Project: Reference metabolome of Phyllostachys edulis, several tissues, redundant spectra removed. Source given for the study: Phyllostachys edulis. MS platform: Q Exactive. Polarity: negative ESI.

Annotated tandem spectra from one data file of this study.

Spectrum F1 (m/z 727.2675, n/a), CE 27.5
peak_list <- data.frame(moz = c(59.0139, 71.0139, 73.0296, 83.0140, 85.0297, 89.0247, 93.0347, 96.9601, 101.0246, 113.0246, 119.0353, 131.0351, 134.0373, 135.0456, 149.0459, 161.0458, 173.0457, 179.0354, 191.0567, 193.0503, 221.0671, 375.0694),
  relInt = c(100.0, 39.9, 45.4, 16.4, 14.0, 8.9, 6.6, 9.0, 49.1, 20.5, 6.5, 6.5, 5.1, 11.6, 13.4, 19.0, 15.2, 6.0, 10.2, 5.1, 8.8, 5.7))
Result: Best ion formula, uncertain: C30H47O20-. Confidence 0.80.
Peaks: 59.0139 C2H3O2- | 71.0139 C3H3O2- | 73.0296 C3H5O2- | 83.0140 C4H3O2- | 85.0297 C4H5O2- | 89.0247 C3H5O3- | 93.0347 C6H5O- | 101.0246 C4H5O3- | 113.0246 C5H5O3- | 119.0353 C4H7O4- | 131.0351 C5H7O4- | 135.0456 C8H7O2- | 149.0459 C5H9O5- | 161.0458 C6H9O5- | 173.0457 C7H9O5- | 179.0354 C9H7O4- | 191.0567 C7H11O6- | 193.0503 C10H9O4- | 221.0671 C8H13O7-

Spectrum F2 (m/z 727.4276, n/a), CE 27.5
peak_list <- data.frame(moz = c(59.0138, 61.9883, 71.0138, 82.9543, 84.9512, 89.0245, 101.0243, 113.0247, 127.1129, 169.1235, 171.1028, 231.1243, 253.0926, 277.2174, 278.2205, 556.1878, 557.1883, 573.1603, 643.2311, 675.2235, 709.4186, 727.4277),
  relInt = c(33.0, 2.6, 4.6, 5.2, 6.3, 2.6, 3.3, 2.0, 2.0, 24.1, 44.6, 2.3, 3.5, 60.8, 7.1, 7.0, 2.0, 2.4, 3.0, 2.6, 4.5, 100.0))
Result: The ion is C38H63O13-. Confidence 0.91.
Peaks: 59.0138 C2H3O2- | 71.0138 C3H3O2- | 89.0245 C3H5O3- | 101.0243 C4H5O3- | 169.1235 C10H17O2- | 171.1028 C9H15O3- | 253.0926 C9H17O8- | 277.2174 C18H29O2- | 709.4186 C38H61O12- (loss of H2O) | 727.4277 C38H63O13- (precursor)

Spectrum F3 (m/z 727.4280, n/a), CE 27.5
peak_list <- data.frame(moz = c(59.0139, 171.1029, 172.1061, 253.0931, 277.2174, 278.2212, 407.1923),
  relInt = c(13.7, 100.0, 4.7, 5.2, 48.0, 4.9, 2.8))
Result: The ion is C38H63O13-. Confidence 0.91.
Peaks: 59.0139 C2H3O2- | 171.1029 C9H15O3- | 253.0931 C9H17O8- | 277.2174 C18H29O2-
